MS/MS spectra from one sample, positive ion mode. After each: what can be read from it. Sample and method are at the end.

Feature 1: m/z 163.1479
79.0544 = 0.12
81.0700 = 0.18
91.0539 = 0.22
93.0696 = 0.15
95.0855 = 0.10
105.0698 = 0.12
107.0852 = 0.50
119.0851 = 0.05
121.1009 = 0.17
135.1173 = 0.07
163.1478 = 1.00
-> Composition C12H19+; not identified further. Confidence 1.00. Observed at 6.5 min.
Peak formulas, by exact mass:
  79.0544 = C6H7+ loss of C6H12
  81.0700 = C6H9+ loss of C6H10
  91.0539 = C7H7+ loss of C5H12
  93.0696 = C7H9+ loss of C5H10
  95.0855 = C7H11+ loss of C5H8
  105.0698 = C8H9+ loss of C4H10
  107.0852 = C8H11+ loss of C4H8
  119.0851 = C9H11+ loss of C3H8
  135.1173 = C10H15+ loss of C2H4
  163.1478 = C12H19+ precursor

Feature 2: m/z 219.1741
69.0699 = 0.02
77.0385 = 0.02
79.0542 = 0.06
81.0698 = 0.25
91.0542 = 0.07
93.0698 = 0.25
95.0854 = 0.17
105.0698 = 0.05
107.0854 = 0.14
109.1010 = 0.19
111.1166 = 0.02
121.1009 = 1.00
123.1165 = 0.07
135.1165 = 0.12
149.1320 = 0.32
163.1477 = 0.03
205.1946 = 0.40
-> Composition C15H23O+; not identified further. Confidence 1.00. Observed at 7.0 min.
Peak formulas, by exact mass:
  79.0542 = C6H7+ loss of C9H16O
  81.0698 = C6H9+ loss of C9H14O
  91.0542 = C7H7+ loss of C8H16O
  93.0698 = C7H9+ loss of C8H14O
  95.0854 = C7H11+ loss of C8H12O
  105.0698 = C8H9+ loss of C7H14O
  107.0854 = C8H11+ loss of C7H12O
  109.1010 = C8H13+ loss of C7H10O
  123.1165 = C9H15+ loss of C6H8O
  135.1165 = C10H15+ loss of C5H8O
  149.1320 = C11H17+ loss of C4H6O

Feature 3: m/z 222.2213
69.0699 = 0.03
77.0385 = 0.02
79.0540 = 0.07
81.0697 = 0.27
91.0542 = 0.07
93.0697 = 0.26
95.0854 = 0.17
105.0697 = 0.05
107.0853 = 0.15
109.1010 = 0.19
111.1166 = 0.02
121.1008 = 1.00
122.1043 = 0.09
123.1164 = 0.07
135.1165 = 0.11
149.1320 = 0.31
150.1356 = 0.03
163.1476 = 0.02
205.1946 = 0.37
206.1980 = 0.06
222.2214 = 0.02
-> Composition C15H28N+; not identified further. Confidence 1.00. Observed at 7.0 min.
Peak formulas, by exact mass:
  79.0540 = C6H7+ loss of C9H21N
  81.0697 = C6H9+ loss of C9H19N
  91.0542 = C7H7+ loss of C8H21N
  93.0697 = C7H9+ loss of C8H19N
  95.0854 = C7H11+ loss of C8H17N
  105.0697 = C8H9+ loss of C7H19N
  107.0853 = C8H11+ loss of C7H17N
  109.1010 = C8H13+ loss of C7H15N
  123.1164 = C9H15+ loss of C6H13N
  135.1165 = C10H15+ loss of C5H13N
  149.1320 = C11H17+ loss of C4H11N
  205.1946 = C15H25+ loss of NH3
  222.2214 = C15H28N+ precursor

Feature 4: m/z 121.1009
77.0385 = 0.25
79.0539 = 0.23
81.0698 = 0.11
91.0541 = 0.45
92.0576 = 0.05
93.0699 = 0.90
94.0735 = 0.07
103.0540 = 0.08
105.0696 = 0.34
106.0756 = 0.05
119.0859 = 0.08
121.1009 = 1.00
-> Composition C9H13+; not identified further. Confidence 1.00. Observed at 7.0 min.
Peak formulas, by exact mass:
  77.0385 = C6H5+ loss of C3H8
  79.0539 = C6H7+ loss of C3H6
  81.0698 = C6H9+ loss of C3H4
  91.0541 = C7H7+ loss of C2H6
  93.0699 = C7H9+ loss of C2H4
  105.0696 = C8H9+ loss of CH4

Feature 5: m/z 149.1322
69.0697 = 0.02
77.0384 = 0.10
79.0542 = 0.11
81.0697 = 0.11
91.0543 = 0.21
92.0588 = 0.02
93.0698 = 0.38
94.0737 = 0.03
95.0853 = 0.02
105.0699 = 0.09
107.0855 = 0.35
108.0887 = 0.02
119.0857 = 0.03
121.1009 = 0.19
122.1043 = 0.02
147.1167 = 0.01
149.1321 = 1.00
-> Composition C11H17+; not identified further. Confidence 1.00. Observed at 7.0 min.
Peak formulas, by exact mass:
  69.0697 = C5H9+ loss of C6H8
  77.0384 = C6H5+ loss of C5H12
  79.0542 = C6H7+ loss of C5H10
  81.0697 = C6H9+ loss of C5H8
  91.0543 = C7H7+ loss of C4H10
  93.0698 = C7H9+ loss of C4H8
  95.0853 = C7H11+ loss of C4H6
  105.0699 = C8H9+ loss of C3H8
  107.0855 = C8H11+ loss of C3H6
  119.0857 = C9H11+ loss of C2H6
  149.1321 = C11H17+ precursor

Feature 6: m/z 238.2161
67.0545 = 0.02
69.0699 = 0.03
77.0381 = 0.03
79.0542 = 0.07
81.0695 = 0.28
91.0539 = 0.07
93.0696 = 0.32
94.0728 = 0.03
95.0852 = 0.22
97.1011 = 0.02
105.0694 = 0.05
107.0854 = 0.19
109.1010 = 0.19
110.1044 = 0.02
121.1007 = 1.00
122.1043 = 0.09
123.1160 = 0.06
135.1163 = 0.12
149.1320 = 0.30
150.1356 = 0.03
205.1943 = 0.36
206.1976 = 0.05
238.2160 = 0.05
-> Composition C15H28NO+; not identified further. Class: Prenol lipids. Confidence 0.99. Observed at 7.3 min.
Peak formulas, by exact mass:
  79.0542 = C6H7+ loss of C9H21NO
  81.0695 = C6H9+ loss of C9H19NO
  91.0539 = C7H7+ loss of C8H21NO
  93.0696 = C7H9+ loss of C8H19NO
  95.0852 = C7H11+ loss of C8H17NO
  105.0694 = C8H9+ loss of C7H19NO
  107.0854 = C8H11+ loss of C7H17NO
  109.1010 = C8H13+ loss of C7H15NO
  123.1160 = C9H15+ loss of C6H13NO
  135.1163 = C10H15+ loss of C5H13NO
  149.1320 = C11H17+ loss of C4H11NO
  238.2160 = C15H28NO+ precursor

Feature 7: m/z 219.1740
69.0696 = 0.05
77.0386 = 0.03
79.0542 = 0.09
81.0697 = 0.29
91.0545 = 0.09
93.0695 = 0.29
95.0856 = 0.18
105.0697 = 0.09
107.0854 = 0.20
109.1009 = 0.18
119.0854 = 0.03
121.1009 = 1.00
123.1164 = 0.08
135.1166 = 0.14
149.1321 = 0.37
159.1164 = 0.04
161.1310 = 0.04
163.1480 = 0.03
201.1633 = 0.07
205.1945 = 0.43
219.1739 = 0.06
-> Composition C15H23O+; not identified further. Confidence 1.00. Observed at 7.4 min.
Peak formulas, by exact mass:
  69.0696 = C5H9+ loss of C10H14O
  79.0542 = C6H7+ loss of C9H16O
  81.0697 = C6H9+ loss of C9H14O
  91.0545 = C7H7+ loss of C8H16O
  93.0695 = C7H9+ loss of C8H14O
  95.0856 = C7H11+ loss of C8H12O
  105.0697 = C8H9+ loss of C7H14O
  107.0854 = C8H11+ loss of C7H12O
  109.1009 = C8H13+ loss of C7H10O
  123.1164 = C9H15+ loss of C6H8O
  135.1166 = C10H15+ loss of C5H8O
  149.1321 = C11H17+ loss of C4H6O
  159.1164 = C12H15+ loss of C3H8O
  201.1633 = C15H21+ loss of H2O
  219.1739 = C15H23O+ precursor

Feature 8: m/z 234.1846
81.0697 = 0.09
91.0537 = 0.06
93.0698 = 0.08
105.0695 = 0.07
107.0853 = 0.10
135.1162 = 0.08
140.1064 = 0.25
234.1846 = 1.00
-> Likely formula C15H23NO ([M+H]+, ion C15H24NO+). Confidence 0.84. Observed at 7.6 min.
Peak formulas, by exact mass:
  81.0697 = C6H9+ loss of C9H15NO
  91.0537 = C7H7+ loss of C8H17NO
  93.0698 = C7H9+ loss of C8H15NO
  105.0695 = C8H9+ loss of C7H15NO
  107.0853 = C8H11+ loss of C7H13NO
  135.1162 = C10H15+ loss of C5H9NO
  140.1064 = C8H14NO+ loss of C7H10
  234.1846 = C15H24NO+ precursor

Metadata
Organism: Dictyonella (sponge)
Preparation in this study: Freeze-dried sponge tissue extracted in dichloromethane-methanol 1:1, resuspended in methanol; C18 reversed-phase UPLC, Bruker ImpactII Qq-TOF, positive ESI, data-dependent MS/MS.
Extract: dichloromethane-methanol (1:1)
Material: frozen sponge tissue
Method: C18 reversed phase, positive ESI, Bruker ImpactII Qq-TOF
Setting: Solomon Islands
Project: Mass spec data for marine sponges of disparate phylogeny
